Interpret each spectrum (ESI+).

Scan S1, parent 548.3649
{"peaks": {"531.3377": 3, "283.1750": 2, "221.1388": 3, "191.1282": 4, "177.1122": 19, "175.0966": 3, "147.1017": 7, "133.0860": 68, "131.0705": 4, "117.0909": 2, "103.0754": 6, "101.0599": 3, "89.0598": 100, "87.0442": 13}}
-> Likely formula C24H50O12 ([M+NH4]+, ion C24H54NO12+). Class: Organooxygen compounds. (p = 0.94). Retention time: 161 s.
Possible structures for C24H50O12 [M+NH4]+ (probability): 0.13 CCOCCOCCOCCOCCOCCOCCOCCOCCOCCOCCOCCO (in silico); 0.87 none of these
Peaks: 87.0442 C4H7O2+; 89.0598 C4H9O2+; 103.0754 C5H11O2+; 131.0705 C6H11O3+; 133.0860 C6H13O3+; 147.1017 C7H15O3+; 177.1122 C8H17O4+; 191.1282 C9H19O4+

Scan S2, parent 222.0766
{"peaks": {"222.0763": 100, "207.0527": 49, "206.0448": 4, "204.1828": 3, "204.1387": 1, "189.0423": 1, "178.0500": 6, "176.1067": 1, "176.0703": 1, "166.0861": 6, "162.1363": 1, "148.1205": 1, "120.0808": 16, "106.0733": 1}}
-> Likely formula C11H11NO4 ([M+H]+, ion C11H12NO4+). (p = 0.76). Retention time: 161 s.
Possible structures for C11H11NO4 [M+H]+ (probability): 0.13 3,4-dihydroxy-7-methoxy-1-methylquinolin-2-one, COc1ccc2c(O)c(O)c(=O)n(C)c2c1; 0.08 4-hydroxy-6,7-dimethoxy-1H-quinolin-2-one, COc1cc2[nH]c(=O)cc(O)c2cc1OC; 0.05 4,7-dihydroxy-3-methoxy-1-methylquinolin-2-one, COc1c(O)c2ccc(O)cc2n(C)c1=O; 0.03 5-hydroxy-6,7-dimethoxy-1H-quinolin-4-one, COc1cc2[nH]ccc(=O)c2c(O)c1OC; 0.71 none of these
Peaks: 120.0808 C8H10N+; 166.0861 C9H12NO2+; 178.0500 C9H8NO3+; 206.0448 C10H8NO4+; 207.0527 C10H9NO4+•; 222.0763 precursor

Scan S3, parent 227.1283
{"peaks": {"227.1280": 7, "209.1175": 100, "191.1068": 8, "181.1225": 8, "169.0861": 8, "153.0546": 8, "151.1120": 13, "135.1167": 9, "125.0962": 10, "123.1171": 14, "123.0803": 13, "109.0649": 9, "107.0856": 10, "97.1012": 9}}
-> Likely formula C12H18O4 ([M+H]+, ion C12H19O4+). (p = 0.93). Retention time: 161 s.
Peaks: 97.1012 C7H13+; 107.0856 C8H11+; 109.0649 C7H9O+; 123.0803 C8H11O+; 123.1171 C9H15+; 125.0962 C8H13O+; 135.1167 C10H15+; 151.1120 C10H15O+; 153.0546 C8H9O3+; 169.0861 C9H13O3+; 181.1225 C11H17O2+; 191.1068 C12H15O2+; 209.1175 C12H17O3+; 227.1280 precursor

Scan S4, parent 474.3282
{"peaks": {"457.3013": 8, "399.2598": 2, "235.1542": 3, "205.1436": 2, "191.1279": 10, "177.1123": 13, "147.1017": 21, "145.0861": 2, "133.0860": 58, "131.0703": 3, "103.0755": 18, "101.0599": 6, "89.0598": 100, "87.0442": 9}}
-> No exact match. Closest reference: undecaethylene glycol, OCCOCCOCCOCCOCCOCCOCCOCCOCCOCCOCCO ([M+NH4]+ 520.3328), shifted by -46.0055 (-CH2O2). Likely C21H44O10, observed as [M+NH4]+. The scaffold is a hypothesis. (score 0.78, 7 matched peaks). Retention time: 162 s.
Peaks: 87.0442 C4H7O2+; 89.0598 C4H9O2+; 131.0703 C6H11O3+; 133.0860 C6H13O3+; 177.1123 C8H17O4+; 457.3013 C21H45O10+

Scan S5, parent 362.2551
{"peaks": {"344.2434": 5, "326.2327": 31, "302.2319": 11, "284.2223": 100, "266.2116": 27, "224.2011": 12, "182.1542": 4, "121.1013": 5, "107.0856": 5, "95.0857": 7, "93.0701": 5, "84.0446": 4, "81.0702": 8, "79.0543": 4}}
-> Likely formula C18H35NO6 ([M+H]+, ion C18H36NO6+). (p = 0.96). Retention time: 162 s.
Peaks: 79.0543 C6H7+; 81.0702 C6H9+; 93.0701 C7H9+; 95.0857 C7H11+; 107.0856 C8H11+; 121.1013 C9H13+; 182.1542 C11H20NO+; 224.2011 C14H26NO+; 266.2116 C16H28NO2+; 284.2223 C16H30NO3+; 302.2319 C16H32NO4+; 326.2327 C18H32NO4+; 344.2434 C18H34NO5+

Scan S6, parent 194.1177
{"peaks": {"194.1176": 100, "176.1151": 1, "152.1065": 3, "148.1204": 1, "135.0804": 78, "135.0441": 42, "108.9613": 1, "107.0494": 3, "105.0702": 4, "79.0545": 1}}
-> Composition C11H16NO2+; not identified further. (p = 0.99). Retention time: 163 s.
Peaks: 105.0702 C8H9+; 135.0441 C8H7O2+; 135.0804 C9H11O+; 194.1176 precursor

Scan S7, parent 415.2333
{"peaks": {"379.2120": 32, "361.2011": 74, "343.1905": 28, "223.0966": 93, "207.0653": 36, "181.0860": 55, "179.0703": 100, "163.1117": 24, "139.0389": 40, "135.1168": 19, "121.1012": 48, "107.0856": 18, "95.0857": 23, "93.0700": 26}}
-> Likely formula C21H34O8 ([M+H]+, ion C21H35O8+). (p = 0.96). Retention time: 164 s.
Peaks: 93.0700 C7H9+; 95.0857 C7H11+; 107.0856 C8H11+; 121.1012 C9H13+; 135.1168 C10H15+; 139.0389 C7H7O3+; 163.1117 C11H15O+; 179.0703 C10H11O3+; 181.0860 C10H13O3+; 207.0653 C11H11O4+; 223.0966 C12H15O4+; 343.1905 C21H27O4+; 361.2011 C21H29O5+; 379.2120 C21H31O6+

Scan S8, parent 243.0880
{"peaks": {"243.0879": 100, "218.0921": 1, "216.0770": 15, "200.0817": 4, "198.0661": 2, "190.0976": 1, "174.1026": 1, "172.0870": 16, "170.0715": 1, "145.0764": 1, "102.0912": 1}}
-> [M+H]+, C12H10N4O2, Cc1cc2nc3nc(O)nc(O)c3nc2cc1C, lumichrome [level 2] Regioisomers cannot be ruled out by MS2. Belongs to Pteridines and derivatives. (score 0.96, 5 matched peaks). Retention time: 164 s.
Peaks: 172.0870 C10H10N3+; 198.0661 C11H8N3O+; 200.0817 C11H10N3O+; 216.0770 C11H10N3O2+; 243.0879 precursor

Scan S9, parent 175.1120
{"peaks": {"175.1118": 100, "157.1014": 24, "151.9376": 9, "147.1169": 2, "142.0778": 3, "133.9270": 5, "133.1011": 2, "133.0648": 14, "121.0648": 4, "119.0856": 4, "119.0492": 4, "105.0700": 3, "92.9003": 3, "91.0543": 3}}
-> Composition C12H15O+; not identified further. (p = 1.00). Retention time: 164 s.
Peaks: 91.0543 C7H7+; 105.0700 C8H9+; 119.0492 C8H7O+; 119.0856 C9H11+; 121.0648 C8H9O+; 133.0648 C9H9O+; 133.1011 C10H13+; 142.0778 C11H10+•; 147.1169 C11H15+; 157.1014 C12H13+; 175.1118 precursor

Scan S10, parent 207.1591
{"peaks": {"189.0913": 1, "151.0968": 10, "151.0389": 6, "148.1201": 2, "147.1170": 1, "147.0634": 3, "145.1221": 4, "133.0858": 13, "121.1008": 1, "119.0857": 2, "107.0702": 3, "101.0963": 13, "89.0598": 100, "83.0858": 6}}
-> Triethylene glycol monobutyl ether, CCCCOCCOCCOCCO; C10H22O4, [M+H]+. No standard was run. Class: Organooxygen compounds. (p = 0.97). Retention time: 165 s.
Possible structures for C10H22O4 [M+H]+ (probability): 0.97 Triethylene glycol monobutyl ether, CCCCOCCOCCOCCO; 0.03 none of these
Peaks: 83.0858 C6H11+; 89.0598 C4H9O2+ (piece *CCOCCO); 101.0963 C6H13O+ (piece *CCOCCCC); 133.0858 C6H13O3+ (piece *CCOCCOCCO); 151.0968 C6H15O4+ (piece *OCCOCCOCCO)

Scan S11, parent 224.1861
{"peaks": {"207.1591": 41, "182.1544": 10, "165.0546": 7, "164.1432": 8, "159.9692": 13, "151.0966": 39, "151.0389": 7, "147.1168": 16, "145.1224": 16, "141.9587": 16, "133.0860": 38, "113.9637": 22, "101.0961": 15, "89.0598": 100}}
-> Triethylene glycol monobutyl ether, CCCCOCCOCCOCCO; C10H22O4, [M+NH4]+. No standard was run. Class: Organooxygen compounds. (p = 0.96). Retention time: 165 s.
Possible structures for C10H22O4 [M+NH4]+ (probability): 0.96 Triethylene glycol monobutyl ether, CCCCOCCOCCOCCO; 0.04 none of these
Peaks: 89.0598 C4H9O2+ (piece *CCOCCO); 101.0961 C6H13O+ (piece *CCOCCCC); 145.1224 C8H17O2+ (piece *CCOCCOCCCC); 151.0966 C6H15O4+ (piece *OCCOCCOCCO); 207.1591 C10H23O4+

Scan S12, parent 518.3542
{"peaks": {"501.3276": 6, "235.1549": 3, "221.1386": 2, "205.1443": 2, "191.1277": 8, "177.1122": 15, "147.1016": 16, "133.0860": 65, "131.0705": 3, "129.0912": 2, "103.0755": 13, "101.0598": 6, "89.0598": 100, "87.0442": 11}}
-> Likely formula C23H48O11 ([M+NH4]+, ion C23H52NO11+). Class: Organooxygen compounds. (p = 0.96). Retention time: 167 s.
Peaks: 87.0442 C4H7O2+; 89.0598 C4H9O2+; 101.0598 C5H9O2+; 103.0755 C5H11O2+; 133.0860 C6H13O3+; 147.1016 C7H15O3+; 177.1122 C8H17O4+; 191.1277 C9H19O4+; 501.3276 C23H49O11+

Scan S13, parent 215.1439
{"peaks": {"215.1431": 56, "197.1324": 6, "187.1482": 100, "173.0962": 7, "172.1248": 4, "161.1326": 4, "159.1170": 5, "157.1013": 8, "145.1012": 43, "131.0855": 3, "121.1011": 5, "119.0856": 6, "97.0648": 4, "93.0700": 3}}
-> Composition C15H19O+; not identified further. (p = 1.00). Retention time: 167 s.
Peaks: 119.0856 C9H11+; 121.1011 C9H13+; 145.1012 C11H13+; 157.1013 C12H13+; 159.1170 C12H15+; 161.1326 C12H17+; 173.0962 C12H13O+; 187.1482 C14H19+; 197.1324 C15H17+; 215.1431 precursor

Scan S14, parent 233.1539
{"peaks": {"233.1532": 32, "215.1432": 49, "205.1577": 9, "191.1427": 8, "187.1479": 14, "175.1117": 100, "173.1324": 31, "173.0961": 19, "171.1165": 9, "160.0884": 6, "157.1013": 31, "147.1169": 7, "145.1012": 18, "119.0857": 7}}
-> Composition C15H21O2+; not identified further. (p = 1.00). Retention time: 168 s.
Peaks: 119.0857 C9H11+; 145.1012 C11H13+; 147.1169 C11H15+; 157.1013 C12H13+; 171.1165 C13H15+; 173.0961 C12H13O+; 173.1324 C13H17+; 175.1117 C12H15O+; 187.1479 C14H19+; 191.1427 C13H19O+; 215.1432 C15H19O+; 233.1532 precursor

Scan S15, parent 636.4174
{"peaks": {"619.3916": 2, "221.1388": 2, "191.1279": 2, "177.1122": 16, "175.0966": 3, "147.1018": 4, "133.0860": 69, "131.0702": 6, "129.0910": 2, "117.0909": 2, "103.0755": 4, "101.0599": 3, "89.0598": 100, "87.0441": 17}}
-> Likely formula C28H58O14 ([M+NH4]+, ion C28H62NO14+). Class: Organooxygen compounds. (p = 0.93). Retention time: 168 s.
Possible structures for C28H58O14 [M+NH4]+ (probability): 0.19 CCOCCOCCOCCOCCOCCOCCOCCOCCOCCOCCOCCOCCOCCO; 0.13 OCCOCCOCCOCCOCCOCCOCCCCOCCOCCOCCOCCOCCOCCO (in silico); 0.68 none of these
Peaks: 87.0441 C4H7O2+; 89.0598 C4H9O2+; 131.0702 C6H11O3+; 133.0860 C6H13O3+; 147.1018 C7H15O3+; 177.1122 C8H17O4+

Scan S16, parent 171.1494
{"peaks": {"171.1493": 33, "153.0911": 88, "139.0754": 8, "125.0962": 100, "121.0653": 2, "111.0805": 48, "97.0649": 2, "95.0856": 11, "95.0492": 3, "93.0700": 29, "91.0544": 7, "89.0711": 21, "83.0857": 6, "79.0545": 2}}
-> Likely formula C9H18N2O ([M+H]+, ion C9H19N2O+). (p = 0.93). Retention time: 170 s.
Possible structures for C9H18N2O [M+H]+ (probability): 0.05 2-amino-N-cyclohexylpropanamide, CC(N)C(=O)NC1CCCCC1; 0.04 2-(methylamino)-N-(1-methylcyclopentyl)acetamide, CNCC(=O)NC1(C)CCCC1; 0.03 1-Cyclohexyl-3-ethylurea, CCNC(=O)NC1CCCCC1; 0.88 none of these
Peaks: 83.0857 C6H11+; 89.0711 C3H9N2O+; 91.0544 C7H7+; 93.0700 C7H9+; 95.0856 C7H11+; 111.0805 C7H11O+; 125.0962 C8H13O+; 171.1493 precursor

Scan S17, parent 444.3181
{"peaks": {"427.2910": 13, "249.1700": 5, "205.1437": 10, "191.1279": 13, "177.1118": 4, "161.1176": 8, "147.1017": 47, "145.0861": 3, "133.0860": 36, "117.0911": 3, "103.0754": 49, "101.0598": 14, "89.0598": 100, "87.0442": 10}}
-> Likely formula C20H42O9 ([M+NH4]+, ion C20H46NO9+). Class: Organooxygen compounds. (p = 0.93). Retention time: 170 s.
Peaks: 87.0442 C4H7O2+; 89.0598 C4H9O2+; 101.0598 C5H9O2+; 103.0754 C5H11O2+; 133.0860 C6H13O3+; 147.1017 C7H15O3+; 161.1176 C8H17O3+; 177.1118 C8H17O4+; 191.1279 C9H19O4+; 205.1437 C10H21O4+; 427.2910 C20H43O9+

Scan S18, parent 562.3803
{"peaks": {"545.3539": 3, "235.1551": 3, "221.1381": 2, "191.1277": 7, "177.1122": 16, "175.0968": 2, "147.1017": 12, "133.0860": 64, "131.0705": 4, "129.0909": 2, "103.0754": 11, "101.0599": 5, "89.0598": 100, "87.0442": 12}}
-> Likely formula C25H52O12 ([M+NH4]+, ion C25H56NO12+). (p = 0.98). Retention time: 170 s.
Possible structures for C25H52O12 [M+NH4]+ (probability): 0.06 CC(C)OCCOCCOCCOCCOCCOCCOCCOCCOCCOCCOCCO; 0.05 CCOCCOCCOCCOCCOCCOCCOCCOCCOCCOCCOCCOC; 0.04 CC(COCCOCCOCCOCCOCCO)OCC(C)OCC(C)OCCOCCOCCO (in silico); 0.85 none of these
Peaks: 87.0442 C4H7O2+; 89.0598 C4H9O2+; 101.0599 C5H9O2+; 103.0754 C5H11O2+; 131.0705 C6H11O3+; 133.0860 C6H13O3+; 147.1017 C7H15O3+; 177.1122 C8H17O4+; 191.1277 C9H19O4+

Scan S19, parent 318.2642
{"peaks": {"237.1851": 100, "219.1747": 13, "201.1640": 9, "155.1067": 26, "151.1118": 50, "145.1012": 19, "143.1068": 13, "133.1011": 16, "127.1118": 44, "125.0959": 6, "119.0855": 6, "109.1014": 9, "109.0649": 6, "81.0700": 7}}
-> Tentative composition C17H36NO4+. (p = 0.78). Retention time: 170 s.
Peaks: 81.0700 C6H9+; 109.0649 C7H9O+; 109.1014 C8H13+; 119.0855 C9H11+; 125.0959 C8H13O+; 127.1118 C8H15O+; 133.1011 C10H13+; 143.1068 C8H15O2+; 145.1012 C11H13+; 151.1118 C10H15O+; 155.1067 C9H15O2+; 201.1640 C15H21+; 219.1747 C15H23O+; 237.1851 C15H25O2+

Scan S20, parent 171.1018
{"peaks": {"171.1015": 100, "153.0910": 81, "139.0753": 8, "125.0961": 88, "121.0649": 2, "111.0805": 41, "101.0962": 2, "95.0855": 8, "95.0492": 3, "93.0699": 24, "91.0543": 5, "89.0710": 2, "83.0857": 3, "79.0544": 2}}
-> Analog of Terrein (CCCC1CC(=O)C(=O)C1=O); mass difference +16.0313, +CH4. That gives C9H14O3 ([M+H]+). Treat the relationship as a lead only. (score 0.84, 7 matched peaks). Retention time: 170 s.
Peaks: 79.0544 C6H7+; 91.0543 C7H7+; 93.0699 C7H9+; 95.0492 C6H7O+; 95.0855 C7H11+; 111.0805 C7H11O+; 125.0961 C8H13O+; 153.0910 C9H13O2+; 171.1015 precursor

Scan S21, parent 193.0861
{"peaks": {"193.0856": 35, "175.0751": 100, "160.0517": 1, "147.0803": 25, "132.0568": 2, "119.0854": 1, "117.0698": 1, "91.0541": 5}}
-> Composition C11H13O3+; not identified further. (p = 1.00). Retention time: 171 s.
Peaks: 91.0541 C7H7+; 147.0803 C10H11O+; 175.0751 C11H11O2+; 193.0856 precursor

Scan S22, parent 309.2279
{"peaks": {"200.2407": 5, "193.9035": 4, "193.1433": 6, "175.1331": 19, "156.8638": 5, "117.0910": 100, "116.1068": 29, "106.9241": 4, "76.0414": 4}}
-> Likely formula C15H32O6 ([M+H]+, ion C15H33O6+). (p = 0.94). Retention time: 172 s.
Possible structures for C15H32O6 [M+H]+ (probability): 0.19 PPG (5), CC(O)COC(C)COC(C)COC(C)COC(C)CO; 0.10 OCCCOCCCOCCCOCCCOCCCO; 0.08 CC(O)COCC(C)OC(C)COCC(C)OC(C)CO; 0.05 CC(O)COC(C)COCC(C)OCC(C)OCC(C)O; 0.03 CC(O)COCC(C)OCC(C)OCC(C)OCC(C)O (in silico); 0.55 none of these
Peaks: 117.0910 C6H13O2+; 175.1331 C9H19O3+; 193.1433 C9H21O4+

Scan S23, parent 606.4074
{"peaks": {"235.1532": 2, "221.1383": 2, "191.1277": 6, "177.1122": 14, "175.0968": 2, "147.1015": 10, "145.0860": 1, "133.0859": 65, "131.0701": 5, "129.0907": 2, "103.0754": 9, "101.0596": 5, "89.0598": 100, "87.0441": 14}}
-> Likely formula C27H56O13 ([M+NH4]+, ion C27H60NO13+). Class: Organooxygen compounds. (p = 0.99). Retention time: 174 s.
Peaks: 87.0441 C4H7O2+; 89.0598 C4H9O2+; 101.0596 C5H9O2+; 103.0754 C5H11O2+; 131.0701 C6H11O3+; 133.0859 C6H13O3+; 147.1015 C7H15O3+; 177.1122 C8H17O4+; 191.1277 C9H19O4+

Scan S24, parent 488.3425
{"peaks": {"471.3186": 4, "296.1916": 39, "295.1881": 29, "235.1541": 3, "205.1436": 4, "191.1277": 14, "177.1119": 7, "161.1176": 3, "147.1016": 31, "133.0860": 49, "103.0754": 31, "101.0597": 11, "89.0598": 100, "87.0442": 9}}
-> Likely formula C22H46O10 ([M+NH4]+, ion C22H50NO10+). Class: Organooxygen compounds. (p = 0.94). Retention time: 175 s.
Possible structures for C22H46O10 [M+NH4]+ (probability): 0.28 CCCOCCOCCOCCOCCOCCOCCOCCOCCOCCOC; 0.11 COCCOCCOCCOCCOCCOCCOCCOCCOCCOC(C)C; 0.61 none of these
Peaks: 87.0442 C4H7O2+; 89.0598 C4H9O2+; 101.0597 C5H9O2+; 103.0754 C5H11O2+; 133.0860 C6H13O3+; 147.1016 C7H15O3+; 177.1119 C8H17O4+; 191.1277 C9H19O4+; 205.1436 C10H21O4+

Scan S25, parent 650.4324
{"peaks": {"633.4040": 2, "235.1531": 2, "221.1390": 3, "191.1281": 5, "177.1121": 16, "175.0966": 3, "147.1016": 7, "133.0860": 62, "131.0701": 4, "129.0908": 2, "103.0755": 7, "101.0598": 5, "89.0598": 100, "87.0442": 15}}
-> Likely formula C29H60O14 ([M+NH4]+, ion C29H64NO14+). Class: Organooxygen compounds. (p = 0.92). Retention time: 177 s.
Peaks: 87.0442 C4H7O2+; 89.0598 C4H9O2+; 101.0598 C5H9O2+; 103.0755 C5H11O2+; 131.0701 C6H11O3+; 133.0860 C6H13O3+; 147.1016 C7H15O3+; 177.1121 C8H17O4+; 191.1281 C9H19O4+

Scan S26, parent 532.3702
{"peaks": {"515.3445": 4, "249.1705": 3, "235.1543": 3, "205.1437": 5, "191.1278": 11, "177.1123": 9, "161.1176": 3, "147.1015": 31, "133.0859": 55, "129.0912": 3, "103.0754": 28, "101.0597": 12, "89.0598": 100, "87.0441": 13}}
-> Likely formula C24H50O11 ([M+NH4]+, ion C24H54NO11+). Class: Organooxygen compounds. (p = 0.97). Retention time: 177 s.
Possible structures for C24H50O11 [M+NH4]+ (probability): 0.11 COCCOCCOCCOCCOCCOCCOCCOCCOCCOCCOC(C)C; 0.89 none of these
Peaks: 87.0441 C4H7O2+; 89.0598 C4H9O2+; 101.0597 C5H9O2+; 103.0754 C5H11O2+; 133.0859 C6H13O3+; 147.1015 C7H15O3+; 177.1123 C8H17O4+; 191.1278 C9H19O4+; 205.1437 C10H21O4+

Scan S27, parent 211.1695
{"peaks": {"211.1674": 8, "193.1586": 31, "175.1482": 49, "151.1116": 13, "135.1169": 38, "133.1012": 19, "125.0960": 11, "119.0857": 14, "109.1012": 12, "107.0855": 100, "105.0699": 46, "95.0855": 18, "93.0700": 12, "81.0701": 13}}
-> Likely formula C13H22O2 ([M+H]+, ion C13H23O2+). (p = 0.90). Retention time: 178 s.
Peaks: 81.0701 C6H9+; 93.0700 C7H9+; 95.0855 C7H11+; 105.0699 C8H9+; 107.0855 C8H11+; 109.1012 C8H13+; 125.0960 C8H13O+; 133.1012 C10H13+; 135.1169 C10H15+; 151.1116 C10H15O+; 175.1482 C13H19+; 193.1586 C13H21O+; 211.1674 precursor

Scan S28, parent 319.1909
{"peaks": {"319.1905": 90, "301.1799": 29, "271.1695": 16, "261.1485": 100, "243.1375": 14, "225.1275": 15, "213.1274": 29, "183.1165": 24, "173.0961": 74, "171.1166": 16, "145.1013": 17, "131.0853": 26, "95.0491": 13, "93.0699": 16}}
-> Composition C19H27O4+; not identified further. (p = 0.99). Retention time: 180 s.
Peaks: 93.0699 C7H9+; 95.0491 C6H7O+; 131.0853 C10H11+; 145.1013 C11H13+; 171.1166 C13H15+; 173.0961 C12H13O+; 183.1165 C14H15+; 213.1274 C15H17O+; 225.1275 C16H17O+; 243.1375 C16H19O2+; 261.1485 C16H21O3+; 271.1695 C18H23O2+; 301.1799 C19H25O3+; 319.1905 precursor

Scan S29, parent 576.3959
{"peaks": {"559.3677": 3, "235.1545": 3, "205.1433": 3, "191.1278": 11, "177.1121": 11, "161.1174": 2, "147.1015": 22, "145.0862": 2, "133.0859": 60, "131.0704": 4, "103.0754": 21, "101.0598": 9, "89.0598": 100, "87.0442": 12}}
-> Likely formula C26H54O12 ([M+NH4]+, ion C26H58NO12+). Class: Organooxygen compounds. (p = 0.96). Retention time: 181 s.
Possible structures for C26H54O12 [M+NH4]+ (probability): 0.16 COCCOCCOCCOCCOCCOCCOCCOCCOCCOCCOCCOC(C)C; 0.08 CCCCOCCOCCOCCOCCOCCOCCOCCOCCOCCOCCOCCO; 0.76 none of these
Peaks: 87.0442 C4H7O2+; 89.0598 C4H9O2+; 101.0598 C5H9O2+; 103.0754 C5H11O2+; 133.0859 C6H13O3+; 147.1015 C7H15O3+; 177.1121 C8H17O4+; 191.1278 C9H19O4+

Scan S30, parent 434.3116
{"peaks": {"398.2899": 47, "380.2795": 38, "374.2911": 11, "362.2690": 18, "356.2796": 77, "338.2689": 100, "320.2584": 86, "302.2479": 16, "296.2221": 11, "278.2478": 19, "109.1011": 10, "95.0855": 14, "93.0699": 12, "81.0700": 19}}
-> Likely formula C22H43NO7 ([M+H]+, ion C22H44NO7+). (p = 0.99). Retention time: 181 s.
Peaks: 81.0700 C6H9+; 93.0699 C7H9+; 95.0855 C7H11+; 109.1011 C8H13+; 302.2479 C20H32NO+; 320.2584 C20H34NO2+; 338.2689 C20H36NO3+; 356.2796 C20H38NO4+; 362.2690 C22H36NO3+; 374.2911 C20H40NO5+; 380.2795 C22H38NO4+; 398.2899 C22H40NO5+

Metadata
Species: Eutypa lata
MS platform: Q Exactive
Preparation in this study: Fungal culture extracts analysed by LC-MS on a Q Exactive.
Extract: culture extract
Treatment: iron added
Project: Fungal siderophores with iron-addition
